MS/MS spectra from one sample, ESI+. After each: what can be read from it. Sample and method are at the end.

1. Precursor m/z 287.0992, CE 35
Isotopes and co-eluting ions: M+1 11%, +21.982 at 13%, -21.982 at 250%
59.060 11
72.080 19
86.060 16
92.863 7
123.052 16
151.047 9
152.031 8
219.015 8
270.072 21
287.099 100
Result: Phenylacetylglutamine, NC(=O)CCC(NC(=O)Cc1ccccc1)C(=O)O; C13H16N2O4, [M+Na]+. No standard was run. Confidence 0.97. Retention 206 s.
Candidates for C13H16N2O4 [M+Na]+, with the chance of each: Phenylacetylglutamine, NC(=O)CCC(NC(=O)Cc1ccccc1)C(=O)O 97% | other 3%
Assigned peaks: m/z 59.060 C2H7N2+ | m/z 72.080 C4H10N+ | m/z 86.060 C4H8NO+ | m/z 123.052 C4H8N2NaO+ (loss of C9H8O3) | m/z 151.047 C5H8N2NaO2+ (loss of C8H8O2) | m/z 152.031 C5H7NNaO3+ (loss of C8H9NO) | m/z 270.072 C13H13NNaO4+ (loss of NH3) | m/z 287.099 C13H16N2NaO4+ (precursor)

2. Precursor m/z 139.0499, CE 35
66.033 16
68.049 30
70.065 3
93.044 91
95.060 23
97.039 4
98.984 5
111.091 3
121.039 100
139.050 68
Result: C6H6N2O2, seen as [M+H]+. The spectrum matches Urocanic acid, c1ncc(C=CC(=O)O)[nH]1 (MSI level 2). Stereochemistry is not determined. Retention 206 s.
Assigned peaks: m/z 66.033 C4H4N+ (loss of C2H3NO2) | m/z 68.049 C4H6N+ (loss of C2HNO2) | m/z 93.044 C5H5N2+ (loss of CH2O2) | m/z 95.060 C5H7N2+ (loss of CO2) | m/z 97.039 C4H5N2O+ (loss of C2H2O) | m/z 121.039 C6H5N2O+ (loss of H2O) | m/z 139.050 C6H7N2O2+ (precursor)

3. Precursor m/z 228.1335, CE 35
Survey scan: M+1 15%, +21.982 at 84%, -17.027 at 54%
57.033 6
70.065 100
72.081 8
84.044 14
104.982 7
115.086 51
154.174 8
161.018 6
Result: C10H18N3O3+; most likely C10H17N3O3 as [M+H]+. No structure assigned. Confidence 0.97. Retention 208 s.
Candidates for C10H17N3O3 [M+H]+, with the chance of each: 1-[2-(propanoylamino)acetyl]pyrrolidine-2-carboxamide, CCC(=O)NCC(=O)N1CCCC1C(N)=O 51% | other 49%
Assigned peaks: m/z 57.033 C3H5O+ (loss of C7H13N3O2) | m/z 70.065 C4H8N+ (loss of C6H10N2O3) | m/z 72.081 C4H10N+ (loss of C6H8N2O3) | m/z 84.044 C4H6NO+ (loss of C6H12N2O2) | m/z 115.086 C5H11N2O+ (loss of C5H7NO2)

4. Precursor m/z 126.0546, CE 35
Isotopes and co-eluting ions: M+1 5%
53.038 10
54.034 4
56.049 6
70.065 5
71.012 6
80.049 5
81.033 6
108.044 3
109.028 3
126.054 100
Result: Ion formula C6H8NO2+; adduct and structure open. Confidence 1.00. Retention 208 s.
Assigned peaks: m/z 53.038 C4H5+ (loss of C2H3NO2) | m/z 54.034 C3H4N+ (loss of C3H4O2) | m/z 56.049 C3H6N+ (loss of C3H2O2) | m/z 70.065 C4H8N+ (loss of C2O2) | m/z 71.012 C3H3O2+ (loss of C3H5N) | m/z 80.049 C5H6N+ (loss of CH2O2) | m/z 81.033 C5H5O+ (loss of CH3NO) | m/z 108.044 C6H6NO+ (loss of H2O) | m/z 109.028 C6H5O2+ (loss of NH3) | m/z 126.054 C6H8NO2+ (precursor)

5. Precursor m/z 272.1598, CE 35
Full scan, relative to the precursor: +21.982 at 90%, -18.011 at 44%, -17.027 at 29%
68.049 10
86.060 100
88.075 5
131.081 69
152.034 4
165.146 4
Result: C12H22N3O4+; most likely C12H21N3O4 as [M+H]+. No structure assigned. Confidence 1.00. Retention 210 s.
Assigned peaks: m/z 68.049 C4H6N+ | m/z 86.060 C4H8NO+ (loss of C8H14N2O3) | m/z 88.075 C4H10NO+ (loss of C8H12N2O3) | m/z 131.081 C5H11N2O2+ (loss of C7H11NO2)

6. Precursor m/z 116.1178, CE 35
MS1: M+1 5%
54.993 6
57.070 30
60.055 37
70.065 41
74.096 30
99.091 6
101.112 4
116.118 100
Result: C5H14N3+; most likely C5H13N3 as [M+H]+. No structure assigned. Confidence 0.99. Retention 210 s.
Candidates for C5H13N3 [M+H]+, with the chance of each: 2-butylguanidine, CCCCN=C(N)N 22% | other 78%
Assigned peaks: m/z 57.070 C4H9+ (loss of CH5N3) | m/z 70.065 C4H8N+ (loss of CH6N2) | m/z 74.096 C4H12N+ (loss of CH2N2) | m/z 99.091 C5H11N2+ (loss of NH3) | m/z 116.118 C5H14N3+ (precursor)

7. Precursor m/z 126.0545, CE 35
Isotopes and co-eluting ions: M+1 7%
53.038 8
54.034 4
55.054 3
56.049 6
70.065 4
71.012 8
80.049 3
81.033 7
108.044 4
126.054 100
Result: C6H8NO2+; most likely C6H7NO2 as [M+H]+. No structure assigned. Confidence 0.99. Retention 211 s.
Candidates for C6H7NO2 [M+H]+, with the chance of each: 2-methyl-4H-1,4-oxazepin-5-one, CC1=CNC(=O)C=CO1 6% | Cc1occc(=O)c1N (in silico) 4% | Cc1c(N)occc1=O (in silico) 3% | other 87%
Assigned peaks: m/z 53.038 C4H5+ (loss of C2H3NO2) | m/z 54.034 C3H4N+ (loss of C3H4O2) | m/z 55.054 C4H7+ (loss of C2HNO2) | m/z 56.049 C3H6N+ (loss of C3H2O2) | m/z 70.065 C4H8N+ (loss of C2O2) | m/z 71.012 C3H3O2+ (loss of C3H5N) | m/z 80.049 C5H6N+ (loss of CH2O2) | m/z 81.033 C5H5O+ (loss of CH3NO) | m/z 108.044 C6H6NO+ (loss of H2O) | m/z 126.054 C6H8NO2+ (precursor)

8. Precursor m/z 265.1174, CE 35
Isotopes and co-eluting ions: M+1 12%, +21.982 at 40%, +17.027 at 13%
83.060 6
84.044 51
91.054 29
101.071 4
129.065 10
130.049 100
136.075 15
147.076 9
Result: [M+H]+, C13H16N2O4, N=C(O)CCC(N=C(O)Cc1ccccc1)C(=O)O, Phenylacetylglutamine [level 2]. Retention 212 s.
Assigned peaks: m/z 83.060 C4H7N2+ (loss of C9H10O4) | m/z 84.044 C4H6NO+ (loss of C9H11NO3) | m/z 91.054 C7H7+ benzyl/tropylium | m/z 101.071 C4H9N2O+ (loss of C9H8O3) | m/z 129.065 C5H9N2O2+ (loss of C8H8O2) | m/z 130.049 C5H8NO3+ (piece *C(CCC(=N)O)C(=O)O) | m/z 136.075 C8H10NO+ (piece *N=C(O)Cc1ccccc1) | m/z 147.076 C5H11N2O3+ (loss of C8H6O)

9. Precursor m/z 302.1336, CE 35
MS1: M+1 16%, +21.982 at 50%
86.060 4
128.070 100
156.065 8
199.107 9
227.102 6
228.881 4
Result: C12H20N3O6+; most likely C12H19N3O6 as [M+H]+. No structure assigned. Confidence 0.99. Retention 212 s.
Candidates for C12H19N3O6 [M+H]+, with the chance of each: COC(=O)N1CCCC1C(=O)NC(C)C(=O)NCC(=O)O (in silico) 21% | other 79%
Assigned peaks: m/z 128.070 C6H10NO2+ (loss of C6H10N2O4) | m/z 156.065 C7H10NO3+ (loss of C5H10N2O3) | m/z 199.107 C9H15N2O3+ (loss of C3H5NO3) | m/z 227.102 C10H15N2O4+ (loss of C2H5NO2)

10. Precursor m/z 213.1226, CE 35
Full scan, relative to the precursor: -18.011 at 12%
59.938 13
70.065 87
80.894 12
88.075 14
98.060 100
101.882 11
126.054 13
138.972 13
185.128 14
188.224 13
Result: C10H17N2O3+; most likely C10H16N2O3 as [M+H]+. No structure assigned. Confidence 0.95. Retention 213 s.
Candidates for C10H16N2O3 [M+H]+, with the chance of each: 2-(morpholine-4-carbonyl)pyrrolidine-1-carbaldehyde, O=CN1CCCC1C(=O)N1CCOCC1 31% | other 69%
Assigned peaks: m/z 70.065 C4H8N+ (loss of C6H9NO3) | m/z 88.075 C4H10NO+ (loss of C6H7NO2) | m/z 98.060 C5H8NO+ (loss of C5H9NO2) | m/z 126.054 C6H8NO2+ (loss of C4H9NO) | m/z 185.128 C9H17N2O2+ (loss of CO)

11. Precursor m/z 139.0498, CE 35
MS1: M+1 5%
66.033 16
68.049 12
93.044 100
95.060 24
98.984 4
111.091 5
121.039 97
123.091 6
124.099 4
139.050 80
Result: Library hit: Urocanic acid; C6H6N2O2; [M+H]+; O=C(O)C=Cc1cnc[nH]1. Stereochemistry is not determined. Retention 213 s.
Assigned peaks: m/z 66.033 C4H4N+ (loss of C2H3NO2) | m/z 68.049 C4H6N+ (loss of C2HNO2) | m/z 93.044 C5H5N2+ (loss of CH2O2) | m/z 95.060 C5H7N2+ (loss of CO2) | m/z 121.039 C6H5N2O+ (loss of H2O) | m/z 139.050 C6H7N2O2+ (precursor)

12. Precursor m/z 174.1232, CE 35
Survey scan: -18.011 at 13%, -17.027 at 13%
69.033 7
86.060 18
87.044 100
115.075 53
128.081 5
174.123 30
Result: C7H16N3O2+; most likely C7H15N3O2 as [M+H]+. No structure assigned. Confidence 0.98. Retention 214 s.
Candidates for C7H15N3O2 [M+H]+, with the chance of each: ethyl 4-(diaminomethylideneamino)butanoate, CCOC(=O)CCCNC(=N)N (in silico) 17% | other 83%
Assigned peaks: m/z 69.033 C4H5O+ (loss of C3H11N3O) | m/z 86.060 C4H8NO+ (loss of C3H8N2O) | m/z 87.044 C4H7O2+ (loss of C3H9N3) | m/z 115.075 C6H11O2+ (loss of CH5N3) | m/z 128.081 C5H10N3O+ (loss of C2H6O) | m/z 174.123 C7H16N3O2+ (precursor)

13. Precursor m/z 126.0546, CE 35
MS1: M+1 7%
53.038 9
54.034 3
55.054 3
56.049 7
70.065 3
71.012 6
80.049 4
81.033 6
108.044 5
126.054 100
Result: Ion formula C6H8NO2+; adduct and structure open. Confidence 1.00. Retention 214 s.
Assigned peaks: m/z 53.038 C4H5+ (loss of C2H3NO2) | m/z 54.034 C3H4N+ (loss of C3H4O2) | m/z 55.054 C4H7+ (loss of C2HNO2) | m/z 56.049 C3H6N+ (loss of C3H2O2) | m/z 70.065 C4H8N+ (loss of C2O2) | m/z 71.012 C3H3O2+ (loss of C3H5N) | m/z 80.049 C5H6N+ (loss of CH2O2) | m/z 81.033 C5H5O+ (loss of CH3NO) | m/z 108.044 C6H6NO+ (loss of H2O) | m/z 126.054 C6H8NO2+ (precursor)

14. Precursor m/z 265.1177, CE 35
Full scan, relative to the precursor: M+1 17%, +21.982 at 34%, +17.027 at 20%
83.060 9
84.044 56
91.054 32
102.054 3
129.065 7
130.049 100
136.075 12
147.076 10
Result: Neutral formula C13H16N2O4 ([M+H]+); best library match Phenylacetylglutamine, SMILES N=C(O)CCC(N=C(O)Cc1ccccc1)C(=O)O. Retention 215 s.
Assigned peaks: m/z 83.060 C4H7N2+ (loss of C9H10O4) | m/z 84.044 C4H6NO+ (loss of C9H11NO3) | m/z 91.054 C7H7+ benzyl/tropylium | m/z 102.054 C4H8NO2+ (loss of C9H9NO2) | m/z 129.065 C5H9N2O2+ (loss of C8H8O2) | m/z 130.049 C5H8NO3+ (piece *C(CCC(=N)O)C(=O)O) | m/z 136.075 C8H10NO+ (piece *N=C(O)Cc1ccccc1) | m/z 147.076 C5H11N2O3+ (loss of C8H6O)

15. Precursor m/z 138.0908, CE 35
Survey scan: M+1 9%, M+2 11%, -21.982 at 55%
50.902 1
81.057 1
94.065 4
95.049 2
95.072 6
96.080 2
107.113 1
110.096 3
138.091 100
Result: C8H12NO+; most likely C8H11NO as [M+H]+. No structure assigned. Class: Pyridines and derivatives. Confidence 0.92. Retention 217 s.
Assigned peaks: m/z 94.065 C6H8N+ (loss of C2H4O) | m/z 95.049 C6H7O+ (loss of C2H5N) | m/z 96.080 C6H10N+ (loss of C2H2O) | m/z 110.096 C7H12N+ (loss of CO) | m/z 138.091 C8H12NO+ (precursor)

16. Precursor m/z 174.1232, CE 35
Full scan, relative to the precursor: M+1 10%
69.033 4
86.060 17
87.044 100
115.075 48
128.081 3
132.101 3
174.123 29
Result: C7H16N3O2+; most likely C7H15N3O2 as [M+H]+. No structure assigned. Confidence 0.99. Retention 217 s.
Candidates for C7H15N3O2 [M+H]+, with the chance of each: ethyl 4-(diaminomethylideneamino)butanoate, CCOC(=O)CCCNC(=N)N (in silico) 17% | other 83%
Assigned peaks: m/z 69.033 C4H5O+ (loss of C3H11N3O) | m/z 86.060 C4H8NO+ (loss of C3H8N2O) | m/z 87.044 C4H7O2+ (loss of C3H9N3) | m/z 115.075 C6H11O2+ (loss of CH5N3) | m/z 174.123 C7H16N3O2+ (precursor)

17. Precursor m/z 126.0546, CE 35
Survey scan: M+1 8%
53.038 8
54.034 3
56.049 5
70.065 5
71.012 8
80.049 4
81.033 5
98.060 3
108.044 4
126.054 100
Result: Ion formula C6H8NO2+; adduct and structure open. Confidence 1.00. Retention 217 s.
Assigned peaks: m/z 53.038 C4H5+ (loss of C2H3NO2) | m/z 54.034 C3H4N+ (loss of C3H4O2) | m/z 56.049 C3H6N+ (loss of C3H2O2) | m/z 70.065 C4H8N+ (loss of C2O2) | m/z 71.012 C3H3O2+ (loss of C3H5N) | m/z 80.049 C5H6N+ (loss of CH2O2) | m/z 81.033 C5H5O+ (loss of CH3NO) | m/z 98.060 C5H8NO+ (loss of CO) | m/z 108.044 C6H6NO+ (loss of H2O) | m/z 126.054 C6H8NO2+ (precursor)

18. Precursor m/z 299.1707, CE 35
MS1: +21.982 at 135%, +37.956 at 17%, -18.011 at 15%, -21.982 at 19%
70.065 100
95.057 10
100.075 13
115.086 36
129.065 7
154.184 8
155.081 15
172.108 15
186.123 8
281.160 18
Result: C13H23N4O4+; most likely C13H22N4O4 as [M+H]+. No structure assigned. Confidence 0.93. Retention 218 s.
Candidates for C13H22N4O4 [M+H]+, with the chance of each: CC(C)C(NC=O)C(=O)NCC(=O)N1CCCC1C(N)=O (in silico) 13% | other 87%
Assigned peaks: m/z 70.065 C4H8N+ | m/z 100.075 C5H10NO+ (loss of C8H13N3O3) | m/z 115.086 C5H11N2O+ (loss of C8H12N2O3) | m/z 129.065 C5H9N2O2+ (loss of C8H14N2O2) | m/z 155.081 C7H11N2O2+ (loss of C6H12N2O2) | m/z 172.108 C7H14N3O2+ (loss of C6H9NO2) | m/z 186.123 C8H16N3O2+ (loss of C5H7NO2) | m/z 281.160 C13H21N4O3+ (loss of H2O)

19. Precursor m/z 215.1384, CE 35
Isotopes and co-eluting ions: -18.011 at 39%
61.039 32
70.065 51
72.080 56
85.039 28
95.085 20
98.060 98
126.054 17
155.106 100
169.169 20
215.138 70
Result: C10H19N2O3+; most likely C10H18N2O3 as [M+H]+. No structure assigned. Confidence 0.96. Retention 219 s.
Candidates for C10H18N2O3 [M+H]+, with the chance of each: Dethiobiotin, CC1NC(=O)NC1CCCCCC(=O)O 35% | COC(=O)CC1NC(=O)NC1CC(C)C 5% | CCCCCCC(=O)CC(=O)NC(N)=O (in silico) 4% | other 56%
Assigned peaks: m/z 70.065 C4H8N+ (loss of C6H11NO3) | m/z 72.080 C4H10N+ (loss of C6H9NO3) | m/z 85.039 C3H5N2O+ (loss of C7H14O2) | m/z 95.085 C7H11+ (loss of C3H8N2O3) | m/z 98.060 C5H8NO+ (loss of C5H11NO2) | m/z 126.054 C6H8NO2+ (loss of C4H11NO) | m/z 155.106 C9H15O2+ (loss of CH4N2O) | m/z 215.138 C10H19N2O3+ (precursor)

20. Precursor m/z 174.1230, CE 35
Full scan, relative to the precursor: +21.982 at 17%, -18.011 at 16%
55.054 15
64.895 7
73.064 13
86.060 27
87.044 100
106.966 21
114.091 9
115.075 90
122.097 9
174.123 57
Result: C7H16N3O2+; most likely C7H15N3O2 as [M+H]+. No structure assigned. Confidence 0.95. Retention 220 s.
Candidates for C7H15N3O2 [M+H]+, with the chance of each: ethyl 4-(diaminomethylideneamino)butanoate, CCOC(=O)CCCNC(=N)N (in silico) 17% | other 83%
Assigned peaks: m/z 55.054 C4H7+ (loss of C3H9N3O2) | m/z 73.064 C4H9O+ (loss of C3H7N3O) | m/z 86.060 C4H8NO+ (loss of C3H8N2O) | m/z 87.044 C4H7O2+ (loss of C3H9N3) | m/z 114.091 C6H12NO+ (loss of CH4N2O) | m/z 115.075 C6H11O2+ (loss of CH5N3) | m/z 174.123 C7H16N3O2+ (precursor)

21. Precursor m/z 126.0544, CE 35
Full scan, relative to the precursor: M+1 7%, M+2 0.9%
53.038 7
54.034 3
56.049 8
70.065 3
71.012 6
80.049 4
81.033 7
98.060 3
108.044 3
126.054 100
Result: Ion formula C6H8NO2+; adduct and structure open. Confidence 1.00. Retention 220 s.
Assigned peaks: m/z 53.038 C4H5+ (loss of C2H3NO2) | m/z 54.034 C3H4N+ (loss of C3H4O2) | m/z 56.049 C3H6N+ (loss of C3H2O2) | m/z 70.065 C4H8N+ (loss of C2O2) | m/z 71.012 C3H3O2+ (loss of C3H5N) | m/z 80.049 C5H6N+ (loss of CH2O2) | m/z 81.033 C5H5O+ (loss of CH3NO) | m/z 98.060 C5H8NO+ (loss of CO) | m/z 108.044 C6H6NO+ (loss of H2O) | m/z 126.054 C6H8NO2+ (precursor)

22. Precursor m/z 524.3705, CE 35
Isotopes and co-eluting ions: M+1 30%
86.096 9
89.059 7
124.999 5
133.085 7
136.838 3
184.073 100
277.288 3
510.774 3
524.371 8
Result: Ion formula C26H55NO7P+; adduct and structure open. Confidence 1.00. Retention 221 s.
Assigned peaks: m/z 86.096 C5H12N+ | m/z 124.999 C2H6O4P+ | m/z 184.073 C5H15NO4P+ | m/z 524.371 C26H55NO7P+ (precursor)

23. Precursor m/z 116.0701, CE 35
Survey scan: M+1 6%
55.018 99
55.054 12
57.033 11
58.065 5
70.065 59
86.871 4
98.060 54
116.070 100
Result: C5H10NO2+; most likely C5H9NO2 as [M+H]+. No structure assigned. Confidence 0.93. Retention 221 s.
Candidates for C5H9NO2 [M+H]+, with the chance of each: 5-(hydroxymethyl)pyrrolidin-2-one, O=C1CCC(CO)N1 7% | 5-iminopentanoic acid, N=CCCCC(=O)O 4% | other 89%
Assigned peaks: m/z 55.018 C3H3O+ (loss of C2H7NO) | m/z 55.054 C4H7+ (loss of CH3NO2) | m/z 57.033 C3H5O+ (loss of C2H5NO) | m/z 58.065 C3H8N+ (loss of C2H2O2) | m/z 70.065 C4H8N+ (loss of CH2O2) | m/z 98.060 C5H8NO+ (loss of H2O) | m/z 116.070 C5H10NO2+ (precursor)

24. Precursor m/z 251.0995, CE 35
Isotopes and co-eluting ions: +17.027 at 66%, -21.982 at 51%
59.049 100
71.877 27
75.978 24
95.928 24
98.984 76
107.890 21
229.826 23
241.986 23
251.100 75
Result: Ion formula C10H16N2NaO4+; adduct and structure open. Possibly formed in the source. Confidence 0.95. Retention 221 s.
Assigned peaks: m/z 59.049 C3H7O+ (loss of C7H9N2NaO3) | m/z 251.100 C10H16N2NaO4+ (precursor)

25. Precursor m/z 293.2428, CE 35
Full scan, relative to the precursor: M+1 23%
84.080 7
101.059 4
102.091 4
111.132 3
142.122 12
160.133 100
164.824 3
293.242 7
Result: Edetol, CC(O)CN(CCN(CC(C)O)CC(C)O)CC(C)O; C14H32N2O4, [M+H]+. No standard was run. Class: Organonitrogen compounds. Confidence 0.92. Retention 221 s.
Candidates for C14H32N2O4 [M+H]+, with the chance of each: Edetol, CC(O)CN(CCN(CC(C)O)CC(C)O)CC(C)O 92% | other 8%
Assigned peaks: m/z 84.080 C5H10N+ | m/z 101.059 C5H9O2+ (loss of C9H24N2O2) | m/z 142.122 C8H16NO+ (loss of C6H17NO3) | m/z 160.133 C8H18NO2+ (piece *CCN(CC(C)O)CC(C)O) | m/z 293.242 C14H33N2O4+ (precursor)

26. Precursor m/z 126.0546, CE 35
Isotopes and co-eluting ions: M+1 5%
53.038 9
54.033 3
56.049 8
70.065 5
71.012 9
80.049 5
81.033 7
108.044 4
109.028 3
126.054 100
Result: Ion formula C6H8NO2+; adduct and structure open. Confidence 1.00. Retention 224 s.
Assigned peaks: m/z 53.038 C4H5+ (loss of C2H3NO2) | m/z 54.033 C3H4N+ (loss of C3H4O2) | m/z 56.049 C3H6N+ (loss of C3H2O2) | m/z 70.065 C4H8N+ (loss of C2O2) | m/z 71.012 C3H3O2+ (loss of C3H5N) | m/z 80.049 C5H6N+ (loss of CH2O2) | m/z 81.033 C5H5O+ (loss of CH3NO) | m/z 108.044 C6H6NO+ (loss of H2O) | m/z 109.028 C6H5O2+ (loss of NH3) | m/z 126.054 C6H8NO2+ (precursor)

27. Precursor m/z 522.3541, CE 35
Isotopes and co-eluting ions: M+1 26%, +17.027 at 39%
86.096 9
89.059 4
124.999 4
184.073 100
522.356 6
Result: Ion formula C26H53NO7P+; adduct and structure open. Confidence 1.00. Retention 224 s.
Assigned peaks: m/z 86.096 C5H12N+ | m/z 184.073 C5H15NO4P+ | m/z 522.356 C26H53NO7P+ (precursor)

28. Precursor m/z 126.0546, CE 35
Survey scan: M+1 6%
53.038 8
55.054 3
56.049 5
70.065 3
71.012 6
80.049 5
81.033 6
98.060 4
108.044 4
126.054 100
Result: C6H8NO2+; most likely C6H7NO2 as [M+H]+. No structure assigned. Confidence 0.99. Retention 227 s.
Candidates for C6H7NO2 [M+H]+, with the chance of each: 2-methyl-4H-1,4-oxazepin-5-one, CC1=CNC(=O)C=CO1 6% | Cc1occc(=O)c1N (in silico) 4% | Cc1c(N)occc1=O (in silico) 3% | other 87%
Assigned peaks: m/z 53.038 C4H5+ (loss of C2H3NO2) | m/z 55.054 C4H7+ (loss of C2HNO2) | m/z 56.049 C3H6N+ (loss of C3H2O2) | m/z 70.065 C4H8N+ (loss of C2O2) | m/z 71.012 C3H3O2+ (loss of C3H5N) | m/z 80.049 C5H6N+ (loss of CH2O2) | m/z 81.033 C5H5O+ (loss of CH3NO) | m/z 98.060 C5H8NO+ (loss of CO) | m/z 108.044 C6H6NO+ (loss of H2O) | m/z 126.054 C6H8NO2+ (precursor)

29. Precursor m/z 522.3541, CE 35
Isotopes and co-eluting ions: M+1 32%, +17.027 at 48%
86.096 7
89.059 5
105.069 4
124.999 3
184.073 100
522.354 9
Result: lysophosphatidylcholine; LPC 18:1; C26H52NO7P; [M+H]+. Retention 227 s.
Assigned peaks: m/z 86.096 C5H12N+ | m/z 105.069 C8H9+ | m/z 184.073 C5H15NO4P+ | m/z 522.354 C26H53NO7P+ (precursor)

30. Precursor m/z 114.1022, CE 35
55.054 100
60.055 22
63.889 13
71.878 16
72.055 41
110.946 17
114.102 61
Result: C5H12N3+; most likely C5H11N3 as [M+H]+. No structure assigned. Confidence 0.96. Retention 227 s.
Candidates for C5H11N3 [M+H]+, with the chance of each: 2-but-3-enylguanidine, C=CCCN=C(N)N 34% | 2-(cyclopropylmethyl)guanidine, NC(N)=NCC1CC1 5% | other 61%
Assigned peaks: m/z 55.054 C4H7+ (loss of CH5N3) | m/z 114.102 C5H12N3+ (precursor)

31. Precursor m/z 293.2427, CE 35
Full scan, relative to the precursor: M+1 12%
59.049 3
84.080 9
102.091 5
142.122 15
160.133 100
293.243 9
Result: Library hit: Edetol; C14H32N2O4; [M+H]+; CC(O)CN(CCN(CC(C)O)CC(C)O)CC(C)O. Isomers are not excluded. Retention 227 s.
Assigned peaks: m/z 59.049 C3H7O+ | m/z 84.080 C5H10N+ | m/z 102.091 C5H12NO+ (loss of C9H21NO3) | m/z 142.122 C8H16NO+ (loss of C6H17NO3) | m/z 160.133 C8H18NO2+ (piece *CCN(CC(C)O)CC(C)O) | m/z 293.243 C14H33N2O4+ (precursor)

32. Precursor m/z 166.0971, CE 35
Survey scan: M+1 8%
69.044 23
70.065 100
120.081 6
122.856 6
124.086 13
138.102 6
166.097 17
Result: Ion formula C8H12N3O+; adduct and structure open. Confidence 0.99. Retention 228 s.
Assigned peaks: m/z 69.044 C3H5N2+ (loss of C5H7NO) | m/z 70.065 C4H8N+ (loss of C4H4N2O) | m/z 124.086 C6H10N3+ (loss of C2H2O) | m/z 138.102 C7H12N3+ (loss of CO) | m/z 166.097 C8H12N3O+ (precursor)

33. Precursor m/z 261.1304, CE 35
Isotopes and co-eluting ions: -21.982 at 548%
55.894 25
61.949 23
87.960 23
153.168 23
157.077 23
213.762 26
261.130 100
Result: Not annotated. Retention 228 s.

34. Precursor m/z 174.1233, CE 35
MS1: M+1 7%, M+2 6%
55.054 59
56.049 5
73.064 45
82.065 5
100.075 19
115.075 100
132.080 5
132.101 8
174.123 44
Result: C7H16N3O2+; most likely C7H15N3O2 as [M+H]+. No structure assigned. Confidence 0.99. Retention 229 s.
Assigned peaks: m/z 55.054 C4H7+ (loss of C3H9N3O2) | m/z 56.049 C3H6N+ (loss of C4H10N2O2) | m/z 73.064 C4H9O+ (loss of C3H7N3O) | m/z 82.065 C5H8N+ (loss of C2H8N2O2) | m/z 100.075 C5H10NO+ (loss of C2H6N2O) | m/z 115.075 C6H11O2+ (loss of CH5N3) | m/z 132.101 C6H14NO2+ (loss of CH2N2) | m/z 174.123 C7H16N3O2+ (precursor)

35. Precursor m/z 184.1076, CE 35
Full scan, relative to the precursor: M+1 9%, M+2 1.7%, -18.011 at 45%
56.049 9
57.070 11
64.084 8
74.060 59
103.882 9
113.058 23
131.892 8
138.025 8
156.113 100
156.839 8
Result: Ion formula C8H14N3O2+; adduct and structure open. Confidence 0.97. Retention 230 s.
Assigned peaks: m/z 56.049 C3H6N+ (loss of C5H8N2O2) | m/z 57.070 C4H9+ (loss of C4H5N3O2) | m/z 74.060 C3H8NO+ (loss of C5H6N2O) | m/z 156.113 C7H14N3O+ (loss of CO)

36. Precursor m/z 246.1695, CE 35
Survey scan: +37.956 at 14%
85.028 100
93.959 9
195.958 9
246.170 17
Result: Ion formula C12H24NO4+; adduct and structure open. Confidence 0.90. Retention 230 s.
Assigned peaks: m/z 85.028 C4H5O2+ (loss of C8H19NO2) | m/z 246.170 C12H24NO4+ (precursor)

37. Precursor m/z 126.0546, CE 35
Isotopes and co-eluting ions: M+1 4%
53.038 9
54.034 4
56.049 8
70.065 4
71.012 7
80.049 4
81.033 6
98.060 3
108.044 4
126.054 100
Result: C6H8NO2+; most likely C6H7NO2 as [M+H]+. No structure assigned. Confidence 0.98. Retention 230 s.
Candidates for C6H7NO2 [M+H]+, with the chance of each: 2-methyl-4H-1,4-oxazepin-5-one, CC1=CNC(=O)C=CO1 6% | Cc1occc(=O)c1N (in silico) 4% | Cc1c(N)occc1=O (in silico) 3% | other 87%
Assigned peaks: m/z 53.038 C4H5+ (loss of C2H3NO2) | m/z 54.034 C3H4N+ (loss of C3H4O2) | m/z 56.049 C3H6N+ (loss of C3H2O2) | m/z 70.065 C4H8N+ (loss of C2O2) | m/z 71.012 C3H3O2+ (loss of C3H5N) | m/z 80.049 C5H6N+ (loss of CH2O2) | m/z 81.033 C5H5O+ (loss of CH3NO) | m/z 98.060 C5H8NO+ (loss of CO) | m/z 108.044 C6H6NO+ (loss of H2O) | m/z 126.054 C6H8NO2+ (precursor)

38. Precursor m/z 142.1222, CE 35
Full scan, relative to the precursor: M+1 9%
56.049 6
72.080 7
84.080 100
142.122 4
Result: Ion formula C8H16NO+; adduct and structure open. Possibly formed in the source. Confidence 1.00. Retention 230 s.
Assigned peaks: m/z 56.049 C3H6N+ (loss of C5H10O) | m/z 72.080 C4H10N+ (loss of C4H6O) | m/z 84.080 C5H10N+ (loss of C3H6O) | m/z 142.122 C8H16NO+ (precursor)

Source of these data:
Species: Homo sapiens
Mass spectrometer: Obitrap ID-X Tribrid
Run details: clinical group: deceased body donor; material: tibial bone; decomposition stage: Fresh; time: 2-10 days (fresh, pre-placement); method: HILIC, positive ESI, metabolomics
Data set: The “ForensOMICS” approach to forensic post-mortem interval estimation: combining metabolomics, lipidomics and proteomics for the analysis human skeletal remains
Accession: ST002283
